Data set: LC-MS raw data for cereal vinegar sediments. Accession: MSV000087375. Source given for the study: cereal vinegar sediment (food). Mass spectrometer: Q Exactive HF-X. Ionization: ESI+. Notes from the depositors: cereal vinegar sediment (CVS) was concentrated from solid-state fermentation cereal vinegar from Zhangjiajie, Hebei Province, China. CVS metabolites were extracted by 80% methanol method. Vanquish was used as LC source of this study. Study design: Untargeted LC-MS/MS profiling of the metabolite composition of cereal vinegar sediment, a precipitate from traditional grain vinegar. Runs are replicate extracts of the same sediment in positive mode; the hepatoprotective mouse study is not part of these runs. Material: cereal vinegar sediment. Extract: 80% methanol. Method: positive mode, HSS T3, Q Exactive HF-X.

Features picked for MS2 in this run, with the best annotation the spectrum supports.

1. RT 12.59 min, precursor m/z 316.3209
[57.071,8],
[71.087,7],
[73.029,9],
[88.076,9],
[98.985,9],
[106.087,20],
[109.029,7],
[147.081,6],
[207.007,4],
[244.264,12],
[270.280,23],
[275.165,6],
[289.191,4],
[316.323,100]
Fragment formulas: 270.280 C17H36NO+, 244.264 C15H34NO+, 73.029 C3H5O2+, 57.071 C4H9+. Ion formula C19H42NO2+; adduct and structure open.

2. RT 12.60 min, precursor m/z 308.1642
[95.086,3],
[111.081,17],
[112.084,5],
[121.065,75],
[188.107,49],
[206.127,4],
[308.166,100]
Peaks explained: 188.107 C12H14NO+, 121.065 C8H9O+, 111.081 C7H11O+. Ion formula C20H22NO2+; adduct and structure open.

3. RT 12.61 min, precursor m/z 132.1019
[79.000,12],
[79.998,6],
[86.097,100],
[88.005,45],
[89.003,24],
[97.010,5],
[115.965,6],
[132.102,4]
C6H14NO2+; most likely C6H13NO2 as [M+H]+. No structure assigned.
Candidates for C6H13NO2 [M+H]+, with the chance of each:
  Leucine, CC(C)CC(N)C(=O)O, p=0.13
  Isoleucine, CCC(C)C(N)C(=O)O, p=0.06
  Norleucine, CCCCC(N)C(=O)O, p=0.04
  something else, p=0.77

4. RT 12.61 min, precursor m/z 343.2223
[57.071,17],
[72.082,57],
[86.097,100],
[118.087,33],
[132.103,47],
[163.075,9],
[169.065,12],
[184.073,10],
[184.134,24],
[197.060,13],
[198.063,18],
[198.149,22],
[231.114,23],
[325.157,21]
Fragments: 132.103 C6H14NO2+, 118.087 C5H12NO2+, 86.097 C5H12N+, 72.082 C4H10N+. C17H31N2O5+; most likely C17H30N2O5 as [M+H]+. No structure assigned. Likely class: Carboxylic acids and derivatives.

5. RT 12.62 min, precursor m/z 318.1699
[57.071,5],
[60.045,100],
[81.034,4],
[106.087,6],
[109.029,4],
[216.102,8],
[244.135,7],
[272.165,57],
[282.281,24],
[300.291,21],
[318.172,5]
Ion formula C18H24NO4+; adduct and structure open.

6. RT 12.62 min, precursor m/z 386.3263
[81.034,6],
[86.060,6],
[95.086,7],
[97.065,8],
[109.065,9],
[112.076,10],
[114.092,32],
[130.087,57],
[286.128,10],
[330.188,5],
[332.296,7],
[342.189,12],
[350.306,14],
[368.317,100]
Ion formula C22H44NO4+; adduct and structure open.

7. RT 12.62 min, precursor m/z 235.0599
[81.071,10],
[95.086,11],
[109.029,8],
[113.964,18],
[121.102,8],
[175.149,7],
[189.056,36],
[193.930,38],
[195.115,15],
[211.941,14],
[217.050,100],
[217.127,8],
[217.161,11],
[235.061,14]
Ion formula C12H11O5+; adduct and structure open.

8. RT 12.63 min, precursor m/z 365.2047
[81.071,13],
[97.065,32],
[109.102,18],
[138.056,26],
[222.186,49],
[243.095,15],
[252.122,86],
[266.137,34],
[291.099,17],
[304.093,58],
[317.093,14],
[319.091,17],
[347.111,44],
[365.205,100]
C17H30N2NaO5+; most likely C17H30N2O5 as [M+Na]+. No structure assigned. Likely class: Carboxylic acids and derivatives. This ion alone may not settle the call.

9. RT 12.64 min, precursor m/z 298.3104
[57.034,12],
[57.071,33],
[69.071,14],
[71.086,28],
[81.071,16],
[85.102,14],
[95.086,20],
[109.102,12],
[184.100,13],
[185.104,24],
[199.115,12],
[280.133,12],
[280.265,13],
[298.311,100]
Ion formula C19H40NO+; adduct and structure open.

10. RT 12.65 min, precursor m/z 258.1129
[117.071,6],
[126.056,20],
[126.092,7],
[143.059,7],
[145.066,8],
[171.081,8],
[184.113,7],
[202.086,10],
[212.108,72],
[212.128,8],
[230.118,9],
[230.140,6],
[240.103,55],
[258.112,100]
Ion formula C15H16NO3+; adduct and structure open.

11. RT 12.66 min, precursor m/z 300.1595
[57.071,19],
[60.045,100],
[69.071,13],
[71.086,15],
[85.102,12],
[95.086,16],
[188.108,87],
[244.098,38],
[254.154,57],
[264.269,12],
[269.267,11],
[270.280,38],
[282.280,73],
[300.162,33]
Peaks explained: 254.154 C17H20NO+, 244.098 C14H14NO3+, 188.108 C12H14NO+, 60.045 C2H6NO+. Ion formula C18H22NO3+; adduct and structure open.

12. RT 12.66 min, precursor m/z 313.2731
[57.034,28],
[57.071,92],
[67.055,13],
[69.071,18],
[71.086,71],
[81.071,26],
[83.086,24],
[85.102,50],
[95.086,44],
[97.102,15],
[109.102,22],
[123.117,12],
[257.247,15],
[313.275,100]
Ion formula C19H37O3+; adduct and structure open.

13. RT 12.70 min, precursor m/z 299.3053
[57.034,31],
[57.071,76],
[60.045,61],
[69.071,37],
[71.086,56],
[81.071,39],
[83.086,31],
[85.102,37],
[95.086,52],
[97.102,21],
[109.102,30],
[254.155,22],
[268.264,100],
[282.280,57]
C18H39N2O+; most likely C18H38N2O as [M+H]+. No structure assigned.

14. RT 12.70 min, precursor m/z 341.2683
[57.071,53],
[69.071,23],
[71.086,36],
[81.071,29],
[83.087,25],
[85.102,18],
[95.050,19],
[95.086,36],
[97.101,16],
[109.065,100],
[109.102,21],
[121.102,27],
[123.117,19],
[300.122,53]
Fragments: 121.102 C9H13+, 109.065 C7H9O+, 95.086 C7H11+, 81.071 C6H9+, 71.086 C5H11+, 57.071 C4H9+. Ion formula C20H37O4+; adduct and structure open.

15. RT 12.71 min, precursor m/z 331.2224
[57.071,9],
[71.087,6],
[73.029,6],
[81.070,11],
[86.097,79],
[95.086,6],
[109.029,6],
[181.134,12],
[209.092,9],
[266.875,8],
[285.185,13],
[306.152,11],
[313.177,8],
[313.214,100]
Level 4: C16H30N2O5 | [M+H]+.

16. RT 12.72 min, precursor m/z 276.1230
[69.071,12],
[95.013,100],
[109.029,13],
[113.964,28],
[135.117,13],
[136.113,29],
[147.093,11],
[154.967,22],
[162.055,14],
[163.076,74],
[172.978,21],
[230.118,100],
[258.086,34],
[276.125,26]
C15H18NO4+; most likely C15H17NO4 as [M+H]+. No structure assigned.

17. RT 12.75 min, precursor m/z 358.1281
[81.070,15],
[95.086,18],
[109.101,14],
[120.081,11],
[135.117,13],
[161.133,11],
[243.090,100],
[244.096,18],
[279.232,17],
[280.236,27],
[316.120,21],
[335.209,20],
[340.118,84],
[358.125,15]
Fragments: 340.118 C19H18NO5+, 316.120 C17H18NO5+, 135.117 C10H15+, 109.101 C8H13+, 95.086 C7H11+, 81.070 C6H9+. C19H20NO6+ fits the precursor and fragments; [M+H]+ of C19H19NO6. Structure not assigned.

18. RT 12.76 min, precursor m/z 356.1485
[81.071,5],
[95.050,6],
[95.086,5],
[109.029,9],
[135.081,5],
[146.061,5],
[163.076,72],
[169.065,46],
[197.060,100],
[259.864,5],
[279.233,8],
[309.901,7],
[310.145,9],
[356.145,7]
Ion formula C20H22NO5+; adduct and structure open.

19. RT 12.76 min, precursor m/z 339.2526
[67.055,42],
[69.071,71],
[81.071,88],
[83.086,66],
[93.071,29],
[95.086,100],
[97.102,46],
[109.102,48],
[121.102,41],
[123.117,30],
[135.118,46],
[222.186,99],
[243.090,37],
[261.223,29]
Peaks explained: 95.086 C7H11+, 81.071 C6H9+. Ion formula C20H35O4+; adduct and structure open.

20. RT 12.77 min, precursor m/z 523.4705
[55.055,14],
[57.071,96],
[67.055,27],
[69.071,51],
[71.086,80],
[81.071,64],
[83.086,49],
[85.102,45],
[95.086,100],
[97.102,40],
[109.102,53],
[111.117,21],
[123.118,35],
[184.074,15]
Fragments: 95.086 C7H11+, 57.071 C4H9+. C33H63O4+; most likely C33H64O5 as [M+H-H2O]+. No structure assigned. Likely class: Glycerolipids.

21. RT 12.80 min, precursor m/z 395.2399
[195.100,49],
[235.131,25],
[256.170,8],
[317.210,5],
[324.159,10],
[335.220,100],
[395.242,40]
Peaks explained: 335.220 C18H32NaO4+, 195.100 C9H16NaO3+. C20H36NaO6+; most likely C20H36O6 as [M+Na]+. No structure assigned. Likely class: Fatty Acyls.
Candidates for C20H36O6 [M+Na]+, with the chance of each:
  CCCCCC(O)C(C=CC(O)CCCCCCCC(=O)O)OC(C)=O (in silico), p=0.07
  CCCCCC(OC(C)=O)C(O)C=CC(O)CCCCCCCC(=O)O (in silico), p=0.03
  something else, p=0.90

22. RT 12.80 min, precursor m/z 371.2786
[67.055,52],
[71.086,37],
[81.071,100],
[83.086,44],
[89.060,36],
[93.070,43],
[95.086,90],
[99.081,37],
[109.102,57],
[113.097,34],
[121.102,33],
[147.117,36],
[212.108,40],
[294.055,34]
Fragment formulas: 109.102 C8H13+, 95.086 C7H11+, 81.071 C6H9+. Ion formula C21H39O5+; adduct and structure open.

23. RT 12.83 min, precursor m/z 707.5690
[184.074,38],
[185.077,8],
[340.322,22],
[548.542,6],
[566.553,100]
Assigned ions: 566.553 C36H72NO3+, 548.542 C36H70NO2+, 340.322 C21H42NO2+, 184.074 C5H15NO4P+. Ion formula C38H80N2O7P+; adduct and structure open.

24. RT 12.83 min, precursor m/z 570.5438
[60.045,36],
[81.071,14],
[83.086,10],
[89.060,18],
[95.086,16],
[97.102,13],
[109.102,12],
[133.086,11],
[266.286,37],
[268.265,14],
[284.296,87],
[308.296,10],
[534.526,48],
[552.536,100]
C35H72NO4+; most likely C35H71NO4 as [M+H]+. No structure assigned.

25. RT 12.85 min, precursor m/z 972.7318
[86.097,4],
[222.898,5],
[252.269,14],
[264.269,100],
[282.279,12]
Main product ions: 264.269 C18H34N+, 252.269 C17H34N+, 86.097 C5H12N+. C54H102NO13+; most likely C54H101NO13 as [M+H]+. No structure assigned.

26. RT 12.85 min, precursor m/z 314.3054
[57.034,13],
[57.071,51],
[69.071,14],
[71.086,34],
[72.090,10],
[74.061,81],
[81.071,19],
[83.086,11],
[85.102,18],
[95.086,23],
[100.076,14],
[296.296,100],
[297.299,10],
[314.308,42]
Fragment formulas: 296.296 C19H38NO+, 74.061 C3H8NO+, 57.071 C4H9+. Ion formula C19H40NO2+; adduct and structure open.

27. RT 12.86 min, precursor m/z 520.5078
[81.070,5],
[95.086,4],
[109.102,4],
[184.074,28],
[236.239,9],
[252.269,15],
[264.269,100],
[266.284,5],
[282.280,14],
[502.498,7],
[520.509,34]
Lipid: Cer 18:1;O2/16:0 (C34H67NO3, [M+H-H2O]+).

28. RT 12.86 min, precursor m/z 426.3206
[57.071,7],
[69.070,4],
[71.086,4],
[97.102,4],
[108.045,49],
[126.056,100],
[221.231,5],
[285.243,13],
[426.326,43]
Fragments: 285.243 C17H33O3+, 126.056 C6H8NO2+, 108.045 C6H6NO+, 97.102 C7H13+, 69.070 C5H9+, 57.071 C4H9+. Ion formula C24H44NO5+; adduct and structure open.

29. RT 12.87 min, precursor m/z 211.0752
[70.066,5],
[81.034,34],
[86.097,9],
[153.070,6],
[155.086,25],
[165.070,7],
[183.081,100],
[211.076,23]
Ion formula C14H11O2+; adduct and structure open.

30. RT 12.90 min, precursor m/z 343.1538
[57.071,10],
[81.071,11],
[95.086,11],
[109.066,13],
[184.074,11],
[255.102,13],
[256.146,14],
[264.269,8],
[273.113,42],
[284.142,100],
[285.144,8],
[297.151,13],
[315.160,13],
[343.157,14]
Ion formula C20H23O5+; adduct and structure open.

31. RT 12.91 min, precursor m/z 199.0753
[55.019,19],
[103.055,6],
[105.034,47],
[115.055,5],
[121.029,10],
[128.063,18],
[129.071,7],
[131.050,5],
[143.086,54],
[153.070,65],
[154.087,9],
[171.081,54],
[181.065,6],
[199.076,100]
Main product ions: 171.081 C12H11O+, 153.070 C12H9+, 143.086 C11H11+, 121.029 C7H5O2+, 105.034 C7H5O+, 55.019 C3H3O+. Ion formula C13H11O2+; adduct and structure open.

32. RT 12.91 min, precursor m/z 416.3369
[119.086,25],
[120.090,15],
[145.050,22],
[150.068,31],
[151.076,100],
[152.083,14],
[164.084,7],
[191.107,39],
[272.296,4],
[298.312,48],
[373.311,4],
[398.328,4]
Formula C23H45NO5 ([M+H]+), rings plus double bonds: 2. No structure assigned.

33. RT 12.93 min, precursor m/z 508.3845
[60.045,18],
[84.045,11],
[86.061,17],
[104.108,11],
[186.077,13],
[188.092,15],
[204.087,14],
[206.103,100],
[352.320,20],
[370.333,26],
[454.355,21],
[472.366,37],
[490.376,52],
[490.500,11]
Main product ions: 490.376 C26H52NO7+, 472.366 C26H50NO6+, 370.333 C22H44NO3+, 206.103 C8H16NO5+. C26H54NO8+; most likely C26H53NO8 as [M+H]+. No structure assigned.
